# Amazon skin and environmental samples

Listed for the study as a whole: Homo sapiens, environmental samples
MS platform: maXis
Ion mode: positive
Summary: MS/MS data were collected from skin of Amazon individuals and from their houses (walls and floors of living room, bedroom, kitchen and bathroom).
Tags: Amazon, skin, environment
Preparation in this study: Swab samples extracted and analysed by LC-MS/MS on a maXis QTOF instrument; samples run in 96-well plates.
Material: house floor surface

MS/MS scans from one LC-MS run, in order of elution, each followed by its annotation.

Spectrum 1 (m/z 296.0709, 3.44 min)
93.0583	3	C6H7N+•
108.0443	4	C6H6NO+
134.0606	14	C8H8NO+
136.0767	7	C8H10NO+
160.0877	3	C9H10N3+
162.0674	4	C10H10O2+•
175.1516	3
188.0820	9	C10H10N3O+
190.0972	3	C10H12N3O+
198.0219	15	C8H8NO3S+ (loss of C4H6N2O)
199.0270	4
230.0925	3	C12H12N3O2+ (loss of H2O2S)
235.1776	3
296.0723	100	C12H14N3O4S+ (precursor)
[M+H]+ of C12H13N3O4S. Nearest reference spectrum Acetyl-sulfamethoxazole, CC(=O)Nc1ccc(S(=O)(=O)Nc2cc(C)on2)cc1; the fit is partial, so an isomer is as likely.

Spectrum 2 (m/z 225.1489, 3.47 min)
99.0423	13
99.0806	14	C6H11O+
109.1009	17	C8H13+
119.0857	13	C9H11+
121.1025	18
137.0954	24	C9H13O+ (loss of C4H8O2)
149.0978	15
161.1286	13
167.1370	13
189.1291	16
207.1385	100	C13H19O2+ (loss of H2O)
208.1385	16
209.1555	16
225.1493	67	C13H21O3+ (precursor)
Ion formula C13H21O3+; adduct and structure open.

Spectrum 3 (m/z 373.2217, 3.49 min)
89.0610	15
95.0481	13	C6H7O+
109.1006	27	C8H13+
119.0866	13
133.1020	16	C10H13+
135.1167	37	C10H15+
137.0952	20	C9H13O+
175.0753	11	C11H11O2+
175.1458	16
192.1505	14	C13H20O+•
209.1552	12
211.1701	100	C13H23O2+
212.1723	15
373.2182	13	C19H33O7+ (precursor)
Likely formula C19H32O7 ([M+H]+, ion C19H33O7+).

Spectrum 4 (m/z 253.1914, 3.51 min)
91.0536	4
95.0853	4	C7H11+
105.0705	6	C8H9+
107.0861	6	C8H11+
119.0855	15	C9H11+
123.1169	4
133.1015	6	C10H13+
136.1122	3
147.1173	6	C11H15+
175.1486	100	C13H19+ (loss of CH6N2O2)
176.1517	13
192.1745	20	C13H22N+ (loss of CH3NO2)
235.1814	51	C14H23N2O+ (loss of H2O)
236.1839	8
Ion formula C14H25N2O2+; adduct and structure open.

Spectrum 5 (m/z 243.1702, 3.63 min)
133.1001	9
156.1371	13
163.1127	10	C11H15O+ (loss of CH8N2O2)
180.1374	10	C11H18NO+ (loss of CH5NO2)
182.1541	83	C11H20NO+ (loss of CH3NO2)
183.1503	26	C10H19N2O+ (loss of C2H4O2)
191.1059	13
200.1655	100	C11H22NO2+ (loss of HNCO)
201.1681	31
208.1336	12	C12H18NO2+ (loss of H2O + NH3)
209.1197	13
225.1588	32	C12H21N2O2+ (loss of H2O)
227.1289	19
243.1722	21	C12H23N2O3+ (precursor)
Ion formula C12H23N2O3+; adduct and structure open.

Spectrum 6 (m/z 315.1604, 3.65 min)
107.0502	34	C7H7O+
109.1013	20	C8H13+
125.0943	26
133.0654	20	C9H9O+
149.0268	19
157.0842	18
199.0762	19	C13H11O2+
211.0749	54	C14H11O2+
225.0892	25
226.0938	19
237.0914	23	C16H13O2+ (loss of C3H10O2)
241.0846	20	C15H13O3+ (loss of C4H10O)
279.1378	100	C19H19O2+ (loss of 2 H2O)
280.1461	26	C19H20O2+•
Ion formula C19H23O4+; adduct and structure open.

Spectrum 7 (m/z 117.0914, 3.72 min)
75.0442	6	C3H7O2+ (loss of C3H6)
81.0703	6	C6H9+ (loss of 2 H2O)
83.0544	4
87.0442	8	C4H7O2+ (loss of C2H6)
88.0461	2
89.0604	13	C4H9O2+ (loss of C2H4)
89.0957	1	C5H13O+ (loss of CO)
90.0610	2
99.0804	6	C6H11O+ (loss of H2O)
101.0578	2
117.0915	100	C6H13O2+ (precursor)
Ion formula C6H13O2+; adduct and structure open. Likely class: Fatty Acyls.

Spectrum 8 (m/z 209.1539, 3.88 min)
109.0672	19
109.1019	34	C8H13+
119.0872	12
133.1016	100	C10H13+ (loss of C3H8O2)
134.1084	13	C10H14+•
135.0807	26	C9H11O+ (loss of C4H10O)
135.1173	22	C10H15+ (loss of C3H6O2)
137.0960	68	C9H13O+ (loss of C4H8O)
149.1326	34	C11H17+ (loss of C2H4O2)
173.1328	20	C13H17+ (loss of 2 H2O)
191.1444	70
192.1460	15
193.1596	18
209.1553	30	C13H21O2+ (precursor)
Ion formula C13H21O2+; adduct and structure open.

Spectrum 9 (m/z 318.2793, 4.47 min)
91.0544	21	C7H7+
145.1067	3
173.0955	4	C12H13O+
206.1312	4
212.2002	4	C13H26NO+
213.2029	5
221.1073	4
226.2154	36	C14H28NO+ (loss of C7H8)
227.2217	13
228.2308	9	C14H30NO+ (loss of C7H6)
292.0432	4
299.1779	4
316.3219	7
318.2790	100	C21H36NO+ (precursor)
Ion formula C21H36NO+; adduct and structure open.

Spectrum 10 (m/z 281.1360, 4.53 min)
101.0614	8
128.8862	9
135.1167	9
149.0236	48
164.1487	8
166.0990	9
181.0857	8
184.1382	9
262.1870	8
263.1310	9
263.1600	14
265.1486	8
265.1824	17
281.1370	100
Not annotated.

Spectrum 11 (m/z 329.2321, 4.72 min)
93.0698	17	C7H9+
99.0786	16
109.1009	19	C8H13+
123.0812	18	C8H11O+
155.1053	26
157.1222	69	C9H17O2+
193.1226	23
195.1333	17
211.1318	78	C12H19O3+
293.2115	100	C18H29O3+ (loss of 2 H2O)
294.2140	18
295.2252	57
311.2215	52	C18H31O4+ (loss of H2O)
313.2322	22
Likely formula C18H32O5 ([M+H]+, ion C18H33O5+).

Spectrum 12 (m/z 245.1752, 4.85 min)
95.0853	16	C7H11+
97.0675	7
97.0984	8
107.0826	11
133.0771	9
163.0768	7
163.1472	27	C12H19+ (loss of CH6O4)
173.1339	8
181.1592	25	C12H21O+ (loss of CH2O2 + H2O)
185.1546	12	C11H21O2+ (loss of C2H4O2)
186.1194	7
192.1513	8	C13H20O+•
227.1654	39	C13H23O3+ (loss of H2O)
245.1753	100	C13H25O4+ (precursor)
Ion formula C13H25O4+; adduct and structure open.
Candidates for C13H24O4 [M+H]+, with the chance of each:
  Brassylic acid, O=C(O)CCCCCCCCCCCC(=O)O 24%
  none of these 76%

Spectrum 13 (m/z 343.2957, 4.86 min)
95.0884	3
107.0489	2
153.0948	3
183.1767	3
213.0557	3
226.2169	69	C14H28NO+
227.2233	3
240.2330	100	C15H30NO+
241.2366	20
242.2384	2
281.2162	2
309.2058	3
324.1654	2
343.2959	19	C19H39N2O3+ (precursor)
Ion formula C19H39N2O3+; adduct and structure open.

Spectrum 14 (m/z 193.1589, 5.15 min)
91.0539	14	C7H7+
93.0718	14
95.0848	30	C7H11+ (loss of C6H10O)
105.0683	35
107.0867	12
109.1020	28	C8H13+ (loss of C5H8O)
119.0465	15
119.0877	21
133.1010	24	C10H13+ (loss of C3H8O)
147.1188	14
165.1638	21	C12H21+ (loss of CO)
175.1489	100	C13H19+ (loss of H2O)
176.1526	11
193.1574	89	C13H21O+ (precursor)
Ion formula C13H21O+; adduct and structure open.

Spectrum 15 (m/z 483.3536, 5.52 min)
89.0600	56	C4H9O2+
113.1322	7	C8H17+
133.0865	77	C6H13O3+
134.0887	6
157.1580	11	C10H21O+
177.1133	49	C8H17O4+
201.1852	25	C12H25O2+
221.1391	16	C10H21O5+
245.2108	16	C14H29O3+
289.2377	7	C16H33O4+
309.1891	7	C14H29O7+
327.2011	9	C14H31O8+
371.2284	19	C16H35O9+
483.3523	100	C24H51O9+ (precursor)
Likely formula C24H50O9 ([M+H]+, ion C24H51O9+). Likely class: Organooxygen compounds.
Candidates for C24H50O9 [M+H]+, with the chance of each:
  CCCCCCCCOCCOCCOCCOCCOCCOCCOCCOCCO 27%
  none of these 73%

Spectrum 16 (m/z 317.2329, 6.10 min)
95.0858	5	C7H11+
97.1015	4
163.1492	14	C12H19+
173.1322	6	C13H17+
181.1604	9
191.1428	3
255.1962	8	C15H27O3+ (loss of C2H6O2)
271.1912	75	C15H27O4+ (loss of C2H6O)
272.1938	11
273.2058	33	C15H29O4+ (loss of C2H4O)
274.2071	5
299.2226	100	C17H31O4+ (loss of H2O)
300.2245	20
301.2262	4
Likely formula C17H32O5 ([M+H]+, ion C17H33O5+). Likely class: Fatty Acyls.
Candidates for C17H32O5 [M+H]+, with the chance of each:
  CCOC(=O)CCCCCCCCCCCC(=O)OCCO (in silico) 10%
  none of these 90%

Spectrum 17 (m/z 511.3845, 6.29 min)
85.1010	12	C6H13+
89.0594	43	C4H9O2+
93.0686	12
133.0858	78	C6H13O3+
141.1639	14	C10H21+
177.1124	46	C8H17O4+
185.1899	26	C12H25O+
229.2156	31	C14H29O2+
265.1629	13	C12H25O6+
273.2424	18	C16H33O3+
371.2271	20	C16H35O9+
372.2273	12
429.3197	34	C24H45O6+ (loss of C2H10O3)
511.3821	100	C26H55O9+ (precursor)
Likely formula C26H54O9 ([M+H]+, ion C26H55O9+). Likely class: Organooxygen compounds.
Candidates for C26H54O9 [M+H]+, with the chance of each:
  CCCCCCCCCCOCCOCCOCCOCCOCCOCCOCCOCCO 26%
  none of these 74%

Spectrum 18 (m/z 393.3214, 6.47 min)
89.0600	13
133.0862	17
134.0891	3
151.0978	3
158.9761	7
160.9753	5
177.1128	9
188.0028	3
195.1235	3
215.9946	7
217.9947	3
239.1499	100	C10H23O6+
240.1536	5
393.3256	4	C21H45O6+ (precursor)
Likely formula C21H44O6 ([M+H]+, ion C21H45O6+). Likely class: Organooxygen compounds.
Candidates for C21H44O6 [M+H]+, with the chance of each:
  2-[2-[2-[2-(2-undecoxyethoxy)ethoxy]ethoxy]ethoxy]ethanol, CCCCCCCCCCCOCCOCCOCCOCCOCCO 18%
  CCCCCCCCCC(C)OCCOCCOCCOCCOCCO 12%
  none of these 70%

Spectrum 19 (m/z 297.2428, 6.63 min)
95.0849	24	C7H11+
109.1006	15	C8H13+
123.1178	15	C9H15+
127.1116	12	C8H15O+
153.1279	11	C10H17O+
169.1227	66	C10H17O2+
170.1278	10
173.1341	9
175.1482	7
209.1548	15	C13H21O2+ (loss of C5H12O)
251.2329	9
279.2325	100	C18H31O2+ (loss of H2O)
280.2361	12
297.2412	17	C18H33O3+ (precursor)
Ion formula C18H33O3+; adduct and structure open.

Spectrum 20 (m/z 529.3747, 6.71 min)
89.0604	23
121.0649	17	C8H9O+
133.0864	51
165.0906	16	C10H13O2+
177.1134	27
209.1178	11	C12H17O3+
247.2067	31	C17H27O+
291.2321	30	C19H31O2+
292.2347	10
335.2577	21	C21H35O3+
359.2042	8	C18H31O7+
403.2338	41	C20H35O8+
404.2371	9
529.3735	100	C29H53O8+ (precursor)
Likely formula C29H52O8 ([M+H]+, ion C29H53O8+).
Candidates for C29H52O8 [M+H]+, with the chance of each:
  CCCCCCC(C)(C)c1ccc(OCCOCCOCCOCCOCCOCCOCCO)cc1 9%
  CCCCCCCCCc1ccc(OCCOCCOCCOCCOCCOCCOCCO)cc1 8%
  none of these 83%

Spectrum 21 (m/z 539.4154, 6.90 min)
85.1015	10	C6H13+
89.0600	42	C4H9O2+
117.0912	11	C6H13O2+
133.0863	72	C6H13O3+
169.1938	13
177.1127	43	C8H17O4+
213.2211	14	C14H29O+
221.1389	21	C10H21O5+
257.2475	22	C16H33O2+
301.2737	18	C18H37O3+
371.2269	22	C16H35O9+
495.3906	8	C26H55O8+ (loss of C2H4O)
537.3432	8
539.4171	100	C28H59O9+ (precursor)
Likely formula C28H58O9 ([M+H]+, ion C28H59O9+). Likely class: Organooxygen compounds.
Candidates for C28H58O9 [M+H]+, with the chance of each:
  Octaethylene glycol monododecyl ether, CCCCCCCCCCCCOCCOCCOCCOCCOCCOCCOCCOCCO 50%
  none of these 50%

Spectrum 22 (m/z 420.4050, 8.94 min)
85.1010	12	C6H13+
89.0591	20
107.0710	9	C4H11O3+
127.1488	20	C9H19+
133.0856	18
149.0236	26
150.0268	5
151.0972	46	C6H15O4+
217.1613	4
275.1621	5
321.1411	5
403.3791	100	C24H51O4+ (loss of NH3)
404.3825	35
405.3826	6
Likely formula C24H50O4 ([M+NH4]+, ion C24H54NO4+).
Candidates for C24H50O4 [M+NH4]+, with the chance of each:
  2-[2-(2-octadecoxyethoxy)ethoxy]ethanol, CCCCCCCCCCCCCCCCCCOCCOCCOCCO 50%
  CC(C)CCCCCCCCCCCCCCCOCCOCCOCCO (in silico) 3%
  none of these 47%

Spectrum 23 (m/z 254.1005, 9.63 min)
86.0633	2
87.0442	7	C4H7O2+
101.0638	2
172.0970	100	C8H14NO3+ (loss of C2H3NaO2)
173.1010	13
174.1056	4
186.1134	5	C9H16NO3+ (loss of CHNaO2)
194.0778	9	C8H13NNaO3+ (loss of C2H4O2)
194.1045	2
195.0834	3
254.1009	84	C10H17NNaO5+ (precursor)
Ion formula C10H17NNaO5+; adduct and structure open. This ion alone may not settle the call.

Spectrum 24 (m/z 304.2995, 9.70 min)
82.0231	2
91.0547	10	C7H7+
95.0912	2
133.1001	2	C10H13+
163.1074	2
167.0049	2
178.1126	2
212.2366	20	C14H30N+ (loss of C7H8)
213.2378	3
247.0949	2
253.1028	2
275.1851	2
291.2423	2
304.3005	100	C21H38N+ (precursor)
Ion formula C21H38N+; adduct and structure open.
